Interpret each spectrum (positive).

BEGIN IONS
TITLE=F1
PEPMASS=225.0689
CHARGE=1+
225.0665 130 C13H9N2O2+ precursor
208.0584 54
207.0554 395 C13H7N2O+ loss of H2O
197.0708 88 C12H9N2O+ loss of CO
181.0737 12
180.0628 157
179.0613 999 C12H7N2+ loss of CH2O2
171.0563 47 C10H7N2O+ loss of C3H2O
170.0601 48 C11H8NO+ loss of C2HNO
153.0465 35
152.0488 62 C11H6N+ loss of C2H3NO2
130.0417 17
END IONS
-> C13H8N2O2, seen as [M+H]+; assigned to phenazine-1-carboxylic acid, O=C(O)c1cccc2nc3ccccc3nc12. Class: Diazanaphthalenes. Retention time: 3.4 min.
Chance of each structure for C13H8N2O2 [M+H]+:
- phenazine-1-carboxylic acid, O=C(O)c1cccc2nc3ccccc3nc12: 0.96
- none of these: 0.04

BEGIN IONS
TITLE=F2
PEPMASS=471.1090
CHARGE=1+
469.2780 29
364.2787 27
317.0389 50
281.0209 27
273.0540 103
265.0615 32
262.0487 48
255.0403 43
253.0473 100
248.0523 68
247.0471 999
244.1708 88
238.0326 26
237.0318 35
225.0692 35
219.0228 60
207.0568 105 C13H7N2O+
179.0587 35
END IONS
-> The ion is C26H16N4NaO4+. Class: Diazanaphthalenes. Retention time: 3.4 min.

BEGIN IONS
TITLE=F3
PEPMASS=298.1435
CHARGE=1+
279.9315 296
272.1059 306
270.0280 387
240.1117 255
237.0891 204 C14H14NaO2+ loss of C2H7NO
210.0864 224 C12H13NNaO+ loss of C4H8O2
201.9844 265
199.0240 204
198.0859 234
191.9659 255
188.0701 214
186.0681 214
185.0786 224
185.0179 255
179.0754 224
172.0775 540 C11H10NO+
159.0682 999
142.1633 234
END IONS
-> Likely formula C16H21NO3 ([M+Na]+, ion C16H21NNaO3+). Class: Quinolines and derivatives. This ion alone may not settle the call. Retention time: 4.1 min.

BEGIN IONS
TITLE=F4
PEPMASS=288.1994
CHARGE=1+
288.1969 999 C18H26NO2+ precursor
286.1819 72
270.1884 38
228.1350 13
200.1046 18 C13H14NO+ loss of C5H12O
188.0683 24
187.0926 15
186.0912 120 C12H12NO+
184.0772 13
176.0691 21
175.0639 106
173.0807 20
172.0760 121 C11H10NO+
162.0555 135 C9H8NO2+
160.0729 51
159.0682 415
158.0608 44 C10H8NO+
144.0424 19
END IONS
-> The ion is C18H26NO2+. Class: Quinolines and derivatives. Retention time: 4.5 min.

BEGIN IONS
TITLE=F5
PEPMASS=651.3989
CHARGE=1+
338.8613 34
314.1375 36
293.1206 99
275.1181 77
257.0977 36
240.1061 51
239.0916 65 C12H15O5+
189.1510 109
176.0603 31
173.1461 40
172.1393 70
171.1385 859 C10H19O2+
171.0606 40
154.1298 98
153.1292 999 C10H17O+
153.0546 52 C8H9O3+
135.1182 278 C10H15+
111.0483 29
END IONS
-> The ion is C32H59O13+. Class: Fatty Acyls. Retention time: 4.7 min.

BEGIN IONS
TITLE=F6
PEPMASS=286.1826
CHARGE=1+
286.1796 999 C18H24NO2+ precursor
215.0906 28
214.0884 43 C13H12NO2+ loss of C5H12
202.0935 44
201.0803 36
200.0773 75
189.0742 62
188.0705 214 C11H10NO2+ loss of C7H14
187.0567 88
186.0559 557 C11H8NO2+
176.0680 67
175.0631 764
174.0528 78
160.0756 33 C10H10NO+
147.0647 77
146.0607 100 C9H8NO+
133.0619 30
130.0643 32 C9H8N+
END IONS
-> Likely formula C18H23NO2 ([M+H]+, ion C18H24NO2+). Class: Quinolines and derivatives. Retention time: 5.9 min.
Chance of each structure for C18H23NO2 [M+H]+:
- 1-hydroxy-2-(non-1-en-1-yl)quinolin-4-one, CCCCCCCC=Cc1cc(=O)c2ccccc2n1O: 0.30
- CCCCCCCC=Cc1[nH]c2ccccc2c(=O)c1O (in silico): 0.12
- none of these: 0.58

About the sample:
Sample origin: Pseudomonas aeruginosa
Instrument: microTOF LC
Preparation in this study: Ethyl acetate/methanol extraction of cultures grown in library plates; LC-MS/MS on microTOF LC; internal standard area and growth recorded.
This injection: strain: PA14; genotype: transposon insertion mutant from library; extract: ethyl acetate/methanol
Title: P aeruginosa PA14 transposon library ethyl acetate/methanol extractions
